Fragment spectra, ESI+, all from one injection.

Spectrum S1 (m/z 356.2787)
- m/z=128.0705 RelativeIntensity=10000 label=C6H10NO2+
- m/z=356.2789 RelativeIntensity=6265 label=C20H38NO4+ precursor
- m/z=70.0651 RelativeIntensity=5923 label=C4H8N+
- m/z=100.0756 RelativeIntensity=2896 label=C5H10NO+
- m/z=184.0732 RelativeIntensity=1366 label=C9H12O4+•
- m/z=142.0863 RelativeIntensity=938 label=C7H12NO2+
- m/z=310.2742 RelativeIntensity=909 label=C19H36NO2+ (CH2O2 lost)
- m/z=82.0650 RelativeIntensity=863 label=C5H8N+
- m/z=57.0701 RelativeIntensity=632 label=C4H9+
- m/z=227.1282 RelativeIntensity=486 label=C12H19O4+
- m/z=262.2534 RelativeIntensity=431 label=C18H32N+ (C2H6O4 lost)
- m/z=129.0740 RelativeIntensity=413
- m/z=86.0962 RelativeIntensity=346
- m/z=55.0544 RelativeIntensity=342
- m/z=55.0419 RelativeIntensity=321
- m/z=98.9839 RelativeIntensity=260
- m/z=68.0494 RelativeIntensity=252
-> Ion formula C20H38NO4+; adduct and structure open. RT 12.9 min.

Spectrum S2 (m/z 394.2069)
- m/z=394.2073 RelativeIntensity=10000 label=C18H36NO4S2+ precursor
- m/z=74.0058 RelativeIntensity=6904 label=C2H4NS+
- m/z=69.0699 RelativeIntensity=2820 label=C5H9+
- m/z=57.0702 RelativeIntensity=2720 label=C4H9+
- m/z=97.1010 RelativeIntensity=2285 label=C7H13+
- m/z=184.0728 RelativeIntensity=2018 label=C9H12O4+•
- m/z=120.0112 RelativeIntensity=1951 label=C3H6NO2S+
- m/z=55.0544 RelativeIntensity=1846 label=C4H7+
- m/z=120.9772 RelativeIntensity=1698 label=C3H5OS2+
- m/z=83.0854 RelativeIntensity=1598 label=C6H11+
- m/z=71.0855 RelativeIntensity=1464 label=C5H11+
- m/z=111.1165 RelativeIntensity=1328 label=C8H15+
- m/z=58.9952 RelativeIntensity=1296 label=C2H3S+
- m/z=162.0046 RelativeIntensity=1141 label=C5H8NOS2+
- m/z=118.9620 RelativeIntensity=1090 label=C3H3OS2+
- m/z=85.1011 RelativeIntensity=909 label=C6H13+
- m/z=105.0002 RelativeIntensity=858 label=C3H5O2S+
- m/z=264.2679 RelativeIntensity=709
- m/z=136.9724 RelativeIntensity=677 label=C3H5O2S2+
- m/z=55.0180 RelativeIntensity=626 label=C3H3O+
- m/z=208.0103 RelativeIntensity=564 label=C6H10NO3S2+
- m/z=180.0139 RelativeIntensity=373 label=C5H10NO2S2+
- m/z=86.0964 RelativeIntensity=365 label=C5H12N+
- m/z=90.9670 RelativeIntensity=324 label=C2H3S2+
- m/z=71.0729 RelativeIntensity=294
- m/z=185.0764 RelativeIntensity=250
- m/z=102.9842 RelativeIntensity=247
- m/z=84.0444 RelativeIntensity=239
-> C18H36NO4S2+; most likely C18H35NO4S2 as [M+H]+. No structure assigned. RT 13.0 min.
Chance of each structure for C18H35NO4S2 [M+H]+: CCCCCCCCCCCCOC(=O)CCSSCC(N)C(=O)O (in silico) 21%; not listed 79%

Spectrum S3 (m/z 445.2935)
- m/z=445.2940 RelativeIntensity=10000 label=C27H41O5+ precursor
- m/z=271.2057 RelativeIntensity=8765 label=C19H27O+
- m/z=253.1946 RelativeIntensity=6094 label=C19H25+
- m/z=91.0541 RelativeIntensity=3625 label=C7H7+
- m/z=105.0698 RelativeIntensity=2651 label=C8H9+
- m/z=67.0544 RelativeIntensity=2330 label=C5H7+
- m/z=55.0545 RelativeIntensity=2262 label=C4H7+
- m/z=157.1013 RelativeIntensity=2217 label=C12H13+
- m/z=79.0542 RelativeIntensity=2167 label=C6H7+
- m/z=129.0700 RelativeIntensity=1768 label=C10H9+
- m/z=159.1165 RelativeIntensity=1754 label=C12H15+
- m/z=141.0697 RelativeIntensity=1716 label=C11H9+
- m/z=121.1010 RelativeIntensity=1692 label=C9H13+
- m/z=128.0623 RelativeIntensity=1534 label=C10H8+•
- m/z=95.0491 RelativeIntensity=1448 label=C6H7O+
- m/z=272.2086 RelativeIntensity=1364
- m/z=107.0856 RelativeIntensity=1345 label=C8H11+
- m/z=254.1974 RelativeIntensity=824
- m/z=81.0698 RelativeIntensity=765 label=C6H9+
- m/z=109.1012 RelativeIntensity=764 label=C8H13+
- m/z=142.0775 RelativeIntensity=740
- m/z=93.0698 RelativeIntensity=688 label=C7H9+
- m/z=147.1165 RelativeIntensity=659 label=C11H15+
- m/z=115.0540 RelativeIntensity=638 label=C9H7+
- m/z=99.0438 RelativeIntensity=613 label=C5H7O2+
- m/z=53.0389 RelativeIntensity=602 label=C4H5+
- m/z=65.0388 RelativeIntensity=583 label=C5H5+
- m/z=139.0757 RelativeIntensity=575 label=C8H11O2+
-> C27H41O5+; most likely C27H40O5 as [M+H]+. No structure assigned. Class: Steroids and steroid derivatives. RT 13.2 min.
Chance of each structure for C27H40O5 [M+H]+: CC1C2C(CC3C4CC=C5CC(O)CCC5(C)C4CCC32C)OC12CCC(C(=O)O)CO2 (in silico) 8%; C=C1COC2(OC3CC4C5CC=C6CC(O)CCC6(C)C5CCC4(C)C3C2C)C(O)C1O (in silico) 3%; not listed 89%

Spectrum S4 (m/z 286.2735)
- m/z=58.0654 RelativeIntensity=10000 label=C3H8N+
- m/z=286.2738 RelativeIntensity=3706 label=C17H36NO2+ precursor
- m/z=76.0393 RelativeIntensity=2278 label=C2H6NO2+
- m/z=57.0701 RelativeIntensity=804 label=C4H9+
- m/z=56.9650 RelativeIntensity=637
- m/z=71.0855 RelativeIntensity=368
- m/z=118.0861 RelativeIntensity=266
- m/z=59.0688 RelativeIntensity=250
- m/z=95.0855 RelativeIntensity=237
-> C17H36NO2+; most likely C17H35NO2 as [M+H]+. No structure assigned. RT 13.2 min.
Chance of each structure for C17H35NO2 [M+H]+: dodecyl 3-(dimethylamino)propanoate, CCCCCCCCCCCCOC(=O)CCN(C)C 10%; not listed 90%

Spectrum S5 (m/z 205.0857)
- m/z=149.0233 RelativeIntensity=10000 label=C8H5O3+ (*C(=O)c1ccccc1C(=O)O)
- m/z=65.0387 RelativeIntensity=2297 label=C5H5+
- m/z=57.0701 RelativeIntensity=1619 label=C4H9+ (*CCCC)
- m/z=121.0283 RelativeIntensity=1534 label=C7H5O2+ (*c1ccccc1C(=O)O)
- m/z=150.0269 RelativeIntensity=975
- m/z=53.0025 RelativeIntensity=837 label=C3HO+
- m/z=55.9347 RelativeIntensity=782
- m/z=121.0395 RelativeIntensity=611
- m/z=113.9636 RelativeIntensity=529
- m/z=111.0440 RelativeIntensity=470 label=C6H7O2+ (C6H6O lost)
- m/z=93.0337 RelativeIntensity=434 label=C6H5O+
- m/z=131.9742 RelativeIntensity=417
- m/z=147.0802 RelativeIntensity=355
- m/z=72.9372 RelativeIntensity=344
- m/z=90.9476 RelativeIntensity=286
-> Monobutyl phthalate, CCCCOC(=O)c1ccccc1C(=O)O; C12H14O4, [M+H-H2O]+. No standard was run. Class: Benzene and substituted derivatives. RT 13.2 min.
Chance of each structure for C12H14O4 [M+H-H2O]+: Monobutyl phthalate, CCCCOC(=O)c1ccccc1C(=O)O 93%; not listed 7%

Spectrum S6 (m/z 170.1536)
- m/z=55.0545 RelativeIntensity=10000 label=C4H7+
- m/z=72.0444 RelativeIntensity=9805 label=C3H6NO+ (C7H14 lost)
- m/z=170.1536 RelativeIntensity=6885 label=C10H20NO+ precursor
- m/z=89.0708 RelativeIntensity=4592
- m/z=93.0572 RelativeIntensity=2856
- m/z=83.0854 RelativeIntensity=2072 label=C6H11+ (C4H9NO lost)
- m/z=69.0699 RelativeIntensity=1044 label=C5H9+
- m/z=95.0492 RelativeIntensity=946
- m/z=55.9347 RelativeIntensity=715
- m/z=97.1011 RelativeIntensity=698 label=C7H13+ (C3H7NO lost)
- m/z=50.0156 RelativeIntensity=635
- m/z=51.0233 RelativeIntensity=594 label=C4H3+
- m/z=88.9527 RelativeIntensity=531
- m/z=92.0496 RelativeIntensity=527
- m/z=65.0388 RelativeIntensity=520 label=C5H5+
- m/z=140.9995 RelativeIntensity=518
- m/z=53.0391 RelativeIntensity=504 label=C4H5+
- m/z=53.0025 RelativeIntensity=487 label=C3HO+
- m/z=69.0390 RelativeIntensity=385
- m/z=79.0542 RelativeIntensity=385
-> Ion formula C10H20NO+; adduct and structure open. RT 13.5 min.

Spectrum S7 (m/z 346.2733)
- m/z=264.1960 RelativeIntensity=10000 label=C16H26NO2+ (C6H10 lost)
- m/z=346.2744 RelativeIntensity=7842 label=C22H36NO2+ precursor
- m/z=55.0545 RelativeIntensity=2849 label=C4H7+
- m/z=92.0494 RelativeIntensity=1804 label=C6H6N+
- m/z=265.1998 RelativeIntensity=1621
- m/z=83.0856 RelativeIntensity=1153 label=C6H11+
- m/z=65.0388 RelativeIntensity=717 label=C5H5+
- m/z=57.0701 RelativeIntensity=517 label=C4H9+
- m/z=184.0726 RelativeIntensity=442
- m/z=93.0574 RelativeIntensity=433
- m/z=96.0444 RelativeIntensity=427 label=C5H6NO+
- m/z=150.0555 RelativeIntensity=394
- m/z=80.0498 RelativeIntensity=369
- m/z=67.0418 RelativeIntensity=340
- m/z=144.0251 RelativeIntensity=308
- m/z=53.0390 RelativeIntensity=296
- m/z=304.0534 RelativeIntensity=290
- m/z=54.0641 RelativeIntensity=282
- m/z=184.0573 RelativeIntensity=277
-> Ion formula C22H36NO2+; adduct and structure open. RT 13.6 min.

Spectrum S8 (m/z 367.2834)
- m/z=331.2631 RelativeIntensity=10000 label=C22H35O2+ (2 H2O lost)
- m/z=349.2734 RelativeIntensity=6929 label=C22H37O3+ (H2O lost)
- m/z=55.0545 RelativeIntensity=4270 label=C4H7+
- m/z=67.0543 RelativeIntensity=4265 label=C5H7+
- m/z=81.0699 RelativeIntensity=4075 label=C6H9+
- m/z=79.0541 RelativeIntensity=3008 label=C6H7+
- m/z=91.0541 RelativeIntensity=2949 label=C7H7+
- m/z=95.0491 RelativeIntensity=2754 label=C6H7O+
- m/z=95.0855 RelativeIntensity=2710 label=C7H11+
- m/z=69.0699 RelativeIntensity=2257 label=C5H9+
- m/z=57.0701 RelativeIntensity=2208 label=C4H9+
- m/z=332.2662 RelativeIntensity=2141
- m/z=93.0698 RelativeIntensity=2069 label=C7H9+
- m/z=53.0389 RelativeIntensity=1941 label=C4H5+
- m/z=71.0856 RelativeIntensity=1825 label=C5H11+
- m/z=83.0855 RelativeIntensity=1658 label=C6H11+
- m/z=109.1011 RelativeIntensity=1615 label=C8H13+
- m/z=313.2533 RelativeIntensity=1409 label=C22H33O+ (3 H2O lost)
- m/z=53.0025 RelativeIntensity=936 label=C3HO+
- m/z=184.0736 RelativeIntensity=872
- m/z=65.0386 RelativeIntensity=834 label=C5H5+
- m/z=105.0700 RelativeIntensity=826 label=C8H9+
- m/z=97.1012 RelativeIntensity=814 label=C7H13+
- m/z=350.2763 RelativeIntensity=775
- m/z=121.1009 RelativeIntensity=759 label=C9H13+
- m/z=133.1011 RelativeIntensity=734 label=C10H13+
- m/z=145.1008 RelativeIntensity=723 label=C11H13+
- m/z=107.0856 RelativeIntensity=704 label=C8H11+
-> Ion formula C22H39O4+; adduct and structure open. RT 13.6 min.

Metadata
Species: Homo sapiens
Instrument: Q Exactive
Study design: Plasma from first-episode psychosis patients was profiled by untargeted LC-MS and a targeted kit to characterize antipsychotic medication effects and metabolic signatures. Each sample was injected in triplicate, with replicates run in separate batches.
Material: plasma
Clinical group: first episode psychosis
Project: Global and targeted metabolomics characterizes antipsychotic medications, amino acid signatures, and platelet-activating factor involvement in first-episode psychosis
